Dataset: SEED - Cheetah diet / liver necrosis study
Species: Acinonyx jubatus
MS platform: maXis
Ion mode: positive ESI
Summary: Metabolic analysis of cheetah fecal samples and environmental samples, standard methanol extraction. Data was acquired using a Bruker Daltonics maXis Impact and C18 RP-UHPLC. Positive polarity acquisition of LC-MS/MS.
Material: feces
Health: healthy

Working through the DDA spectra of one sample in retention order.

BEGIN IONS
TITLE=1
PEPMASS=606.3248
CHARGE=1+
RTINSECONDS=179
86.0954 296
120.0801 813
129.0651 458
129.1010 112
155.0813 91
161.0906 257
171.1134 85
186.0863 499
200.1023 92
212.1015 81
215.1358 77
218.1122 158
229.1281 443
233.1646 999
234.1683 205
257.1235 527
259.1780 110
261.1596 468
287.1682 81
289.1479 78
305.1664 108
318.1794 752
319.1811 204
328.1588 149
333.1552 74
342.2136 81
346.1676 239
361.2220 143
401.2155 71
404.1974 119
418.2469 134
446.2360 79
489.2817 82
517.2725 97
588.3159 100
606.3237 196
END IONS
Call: Ion C28H44N7O8+, likely [M+H]+ of C28H43N7O8; structure open.

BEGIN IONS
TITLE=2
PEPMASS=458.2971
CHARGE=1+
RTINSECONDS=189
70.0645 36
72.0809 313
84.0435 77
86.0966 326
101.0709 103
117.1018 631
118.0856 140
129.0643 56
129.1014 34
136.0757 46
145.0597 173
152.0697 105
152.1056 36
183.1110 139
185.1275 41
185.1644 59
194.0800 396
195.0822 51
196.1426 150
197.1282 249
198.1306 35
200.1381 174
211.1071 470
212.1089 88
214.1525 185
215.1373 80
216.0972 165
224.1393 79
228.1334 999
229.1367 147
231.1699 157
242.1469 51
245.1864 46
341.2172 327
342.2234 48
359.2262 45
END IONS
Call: Ion C21H40N5O6+, likely [M+H]+ of C21H39N5O6; structure open.
Ranked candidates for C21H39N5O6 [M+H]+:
- CC(C)CC(NC(=O)C(CCC(N)=O)NC(=O)C(N)C(C)C)C(=O)NC(C(=O)O)C(C)C (in silico) 11%
- CCC(C)C(NC(=O)C(CCC(N)=O)NC(=O)C(N)C(C)C)C(=O)NC(C(=O)O)C(C)C (in silico) 3%
- not listed 86%

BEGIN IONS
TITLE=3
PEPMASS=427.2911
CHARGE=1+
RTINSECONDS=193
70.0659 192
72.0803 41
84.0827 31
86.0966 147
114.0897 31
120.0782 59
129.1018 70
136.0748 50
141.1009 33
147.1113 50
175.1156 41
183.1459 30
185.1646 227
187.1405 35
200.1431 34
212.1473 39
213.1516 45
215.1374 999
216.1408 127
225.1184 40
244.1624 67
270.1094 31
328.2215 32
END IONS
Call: Ion C21H39N4O5+, likely [M+H]+ of C21H38N4O5; structure open.
Ranked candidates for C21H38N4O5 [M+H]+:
- CC(C)CC(NC(=O)C(N)C(C)C)C(=O)N1CCCC1C(=O)NC(C(=O)O)C(C)C 15%
- CCC(C)C(NC(=O)C(N)C(C)C)C(=O)N1CCCC1C(=O)NC(C(=O)O)C(C)C (in silico) 7%
- not listed 78%

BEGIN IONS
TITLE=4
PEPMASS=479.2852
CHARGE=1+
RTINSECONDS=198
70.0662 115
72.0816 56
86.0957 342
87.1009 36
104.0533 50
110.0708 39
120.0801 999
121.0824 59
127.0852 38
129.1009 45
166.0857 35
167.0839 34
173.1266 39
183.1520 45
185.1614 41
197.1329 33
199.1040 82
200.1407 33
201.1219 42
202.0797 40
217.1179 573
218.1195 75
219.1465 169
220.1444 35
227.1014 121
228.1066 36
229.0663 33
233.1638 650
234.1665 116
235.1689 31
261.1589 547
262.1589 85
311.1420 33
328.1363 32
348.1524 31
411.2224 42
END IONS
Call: Ion C24H39N4O6+, likely [M+H]+ of C24H38N4O6; structure open.

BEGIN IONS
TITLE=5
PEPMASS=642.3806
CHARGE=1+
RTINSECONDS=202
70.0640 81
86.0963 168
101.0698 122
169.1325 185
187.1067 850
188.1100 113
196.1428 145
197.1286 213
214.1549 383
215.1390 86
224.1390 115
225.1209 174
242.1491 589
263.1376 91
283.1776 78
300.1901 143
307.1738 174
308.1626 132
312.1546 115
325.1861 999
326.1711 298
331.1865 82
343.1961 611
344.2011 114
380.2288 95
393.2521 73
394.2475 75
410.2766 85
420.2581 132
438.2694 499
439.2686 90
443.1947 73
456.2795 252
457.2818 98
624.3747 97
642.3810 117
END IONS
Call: Ion C29H52N7O9+, likely [M+H]+ of C29H51N7O9; structure open.

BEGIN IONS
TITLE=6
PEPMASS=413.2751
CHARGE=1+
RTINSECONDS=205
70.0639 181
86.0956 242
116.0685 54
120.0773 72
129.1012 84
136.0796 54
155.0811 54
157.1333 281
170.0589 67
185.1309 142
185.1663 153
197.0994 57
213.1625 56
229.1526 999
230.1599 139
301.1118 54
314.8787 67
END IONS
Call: Ion C20H37N4O5+, likely [M+H]+ of C20H36N4O5; structure open.

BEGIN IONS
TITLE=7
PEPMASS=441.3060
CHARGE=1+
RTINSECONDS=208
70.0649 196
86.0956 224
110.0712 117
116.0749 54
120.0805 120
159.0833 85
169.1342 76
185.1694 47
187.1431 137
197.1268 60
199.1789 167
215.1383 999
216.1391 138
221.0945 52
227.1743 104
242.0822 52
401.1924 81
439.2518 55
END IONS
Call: Ion C22H41N4O5+, likely [M+H]+ of C22H40N4O5; structure open.
Ranked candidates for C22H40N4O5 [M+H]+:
- CCC(C)C(NC(=O)C(N)CC(C)C)C(=O)N1CCCC1C(=O)NC(C(=O)O)C(C)C (in silico) 4%
- CC(C)CC(N)C(=O)NC(CC(C)C)C(=O)N1CCCC1C(=O)NC(C(=O)O)C(C)C (in silico) 3%
- CCC(C)C(N)C(=O)NC(C(=O)N1CCCC1C(=O)NC(C(=O)O)C(C)C)C(C)CC (in silico) 3%
- not listed 90%

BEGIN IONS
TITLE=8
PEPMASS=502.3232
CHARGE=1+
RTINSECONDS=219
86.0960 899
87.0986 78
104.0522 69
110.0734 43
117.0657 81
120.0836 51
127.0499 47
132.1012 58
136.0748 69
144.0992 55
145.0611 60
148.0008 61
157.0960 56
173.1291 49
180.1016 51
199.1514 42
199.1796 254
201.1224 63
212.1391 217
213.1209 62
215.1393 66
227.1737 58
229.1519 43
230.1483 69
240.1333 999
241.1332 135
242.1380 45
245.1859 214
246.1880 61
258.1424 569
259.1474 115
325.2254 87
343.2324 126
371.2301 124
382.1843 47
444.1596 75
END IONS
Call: Ion C23H44N5O7+, likely [M+H]+ of C23H43N5O7; structure open.

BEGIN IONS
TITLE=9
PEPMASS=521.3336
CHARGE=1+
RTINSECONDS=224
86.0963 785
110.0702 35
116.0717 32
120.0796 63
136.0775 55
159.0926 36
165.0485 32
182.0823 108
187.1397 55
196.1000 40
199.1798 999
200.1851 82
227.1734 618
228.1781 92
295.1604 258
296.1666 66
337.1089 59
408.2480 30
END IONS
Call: Ion C27H45N4O6+, likely [M+H]+ of C27H44N4O6; structure open.

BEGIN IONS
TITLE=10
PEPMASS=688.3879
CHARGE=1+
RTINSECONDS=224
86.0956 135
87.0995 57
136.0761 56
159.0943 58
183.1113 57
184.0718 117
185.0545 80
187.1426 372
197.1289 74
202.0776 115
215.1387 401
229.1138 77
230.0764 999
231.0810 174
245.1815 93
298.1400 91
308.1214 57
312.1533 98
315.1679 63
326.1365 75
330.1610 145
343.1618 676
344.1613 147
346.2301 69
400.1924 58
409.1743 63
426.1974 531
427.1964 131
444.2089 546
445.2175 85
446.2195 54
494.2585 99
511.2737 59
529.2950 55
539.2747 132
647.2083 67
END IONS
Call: Ion C30H54N7O11+, likely [M+H]+ of C30H53N7O11; structure open.

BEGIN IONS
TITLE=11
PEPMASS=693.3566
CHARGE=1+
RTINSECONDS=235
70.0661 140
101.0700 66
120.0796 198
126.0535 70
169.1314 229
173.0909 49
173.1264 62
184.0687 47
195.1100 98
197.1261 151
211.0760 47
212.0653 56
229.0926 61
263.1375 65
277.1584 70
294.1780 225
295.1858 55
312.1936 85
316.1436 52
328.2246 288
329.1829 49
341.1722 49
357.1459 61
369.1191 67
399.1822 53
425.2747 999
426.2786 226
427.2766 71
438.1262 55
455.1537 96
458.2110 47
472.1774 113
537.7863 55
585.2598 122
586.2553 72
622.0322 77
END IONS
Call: Level 4: C38H42F2N10O | [M+H]+.

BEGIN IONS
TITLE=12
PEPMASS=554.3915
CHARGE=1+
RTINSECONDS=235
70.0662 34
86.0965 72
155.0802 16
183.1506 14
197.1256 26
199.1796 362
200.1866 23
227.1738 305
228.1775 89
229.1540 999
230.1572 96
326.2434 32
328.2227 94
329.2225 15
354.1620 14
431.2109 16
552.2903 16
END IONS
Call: Ion C28H52N5O6+, likely [M+H]+ of C28H51N5O6; structure open. Likely class: Polypeptides.

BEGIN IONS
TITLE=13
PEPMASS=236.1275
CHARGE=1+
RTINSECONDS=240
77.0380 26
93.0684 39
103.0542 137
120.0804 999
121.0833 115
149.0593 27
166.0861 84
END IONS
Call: [M+H]+, C13H17NO3, CCCC(=O)NC(Cc1ccccc1)C(=O)O, Phe-C4:0 [level 2] Stereochemistry is not determined.

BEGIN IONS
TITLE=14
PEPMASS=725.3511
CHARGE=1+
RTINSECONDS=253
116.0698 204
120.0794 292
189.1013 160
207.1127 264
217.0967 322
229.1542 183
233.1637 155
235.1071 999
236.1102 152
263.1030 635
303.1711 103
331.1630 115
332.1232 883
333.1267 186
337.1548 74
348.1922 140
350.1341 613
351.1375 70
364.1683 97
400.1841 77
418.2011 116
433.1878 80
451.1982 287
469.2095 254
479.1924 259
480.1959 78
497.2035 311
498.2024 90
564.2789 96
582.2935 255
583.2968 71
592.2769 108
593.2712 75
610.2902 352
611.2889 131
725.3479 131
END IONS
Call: Ion C36H49N6O10+, likely [M+H]+ of C36H48N6O10; structure open.

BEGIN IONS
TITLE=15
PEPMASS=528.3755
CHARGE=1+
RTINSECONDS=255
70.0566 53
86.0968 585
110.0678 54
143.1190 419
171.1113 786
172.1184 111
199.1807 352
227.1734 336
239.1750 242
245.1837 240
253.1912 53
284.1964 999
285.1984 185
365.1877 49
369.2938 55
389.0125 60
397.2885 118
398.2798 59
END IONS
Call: Ion C26H50N5O6+, likely [M+H]+ of C26H49N5O6; structure open.

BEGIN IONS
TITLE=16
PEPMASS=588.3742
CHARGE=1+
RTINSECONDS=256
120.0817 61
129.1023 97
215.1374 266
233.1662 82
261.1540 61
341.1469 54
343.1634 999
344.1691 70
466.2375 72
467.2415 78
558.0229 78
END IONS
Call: Ion C31H50N5O6+, likely [M+H]+ of C31H49N5O6; structure open. Likely class: Polypeptides.
Ranked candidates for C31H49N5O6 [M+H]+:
- CCC(C)C(NC(=O)C(N)Cc1ccccc1)C(=O)NC(C(=O)N1CCCC1C(=O)NC(C(=O)O)C(C)C)C(C)CC (in silico) 7%
- CC(C)CC(NC(=O)C(N)Cc1ccccc1)C(=O)NC(CC(C)C)C(=O)N1CCCC1C(=O)NC(C(=O)O)C(C)C (in silico) 5%
- not listed 88%

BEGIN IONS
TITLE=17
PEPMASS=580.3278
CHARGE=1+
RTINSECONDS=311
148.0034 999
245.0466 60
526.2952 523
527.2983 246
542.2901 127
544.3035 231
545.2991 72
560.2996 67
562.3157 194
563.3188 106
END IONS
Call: Ion C29H51NNaO7S+, likely [M+Na]+ of C29H51NO7S; structure open.
Ranked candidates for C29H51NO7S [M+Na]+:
- CC(CCCC(C)C1CCC2C3C(O)CC4CC(O)CCC4(C)C3CC(O)C12C)C(=O)NCCS(=O)(=O)O 30%
- not listed 70%

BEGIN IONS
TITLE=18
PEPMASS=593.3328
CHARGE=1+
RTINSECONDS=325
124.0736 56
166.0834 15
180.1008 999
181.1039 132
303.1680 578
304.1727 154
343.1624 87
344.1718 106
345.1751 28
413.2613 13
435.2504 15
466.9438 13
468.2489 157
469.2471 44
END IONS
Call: Ion C33H45N4O6+, likely [M+H]+ of C33H44N4O6; structure open.
Ranked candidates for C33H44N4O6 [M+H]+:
- Urobilinogen, CCC1=C(C)C(Cc2[nH]c(Cc3[nH]c(CC4NC(=O)C(C)=C4CC)c(C)c3CCC(=O)O)c(CCC(=O)O)c2C)NC1=O 47%
- CCC1=C(C)C(Cc2[nH]c(Cc3[nH]c(CC4NC(=O)C(CC)=C4C)c(C)c3CCC(=O)O)c(CCC(=O)O)c2C)NC1=O 14%
- not listed 39%

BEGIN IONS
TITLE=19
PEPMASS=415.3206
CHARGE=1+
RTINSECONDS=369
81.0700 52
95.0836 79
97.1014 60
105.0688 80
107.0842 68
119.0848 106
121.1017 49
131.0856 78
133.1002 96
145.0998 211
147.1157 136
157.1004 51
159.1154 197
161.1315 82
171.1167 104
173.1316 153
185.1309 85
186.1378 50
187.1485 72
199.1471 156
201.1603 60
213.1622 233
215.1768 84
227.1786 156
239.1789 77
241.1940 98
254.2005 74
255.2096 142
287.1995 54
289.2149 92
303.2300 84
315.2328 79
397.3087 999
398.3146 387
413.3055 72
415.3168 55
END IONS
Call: Ion formula C27H43O3+; adduct and structure open. Likely class: Steroids and steroid derivatives. May be an in-source fragment.

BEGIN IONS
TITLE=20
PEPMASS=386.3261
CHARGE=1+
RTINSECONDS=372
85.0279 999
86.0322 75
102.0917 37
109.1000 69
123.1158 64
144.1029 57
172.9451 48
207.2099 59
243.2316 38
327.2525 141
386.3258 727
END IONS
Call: Ion formula C22H44NO4+; adduct and structure open. Likely class: Fatty Acyls.
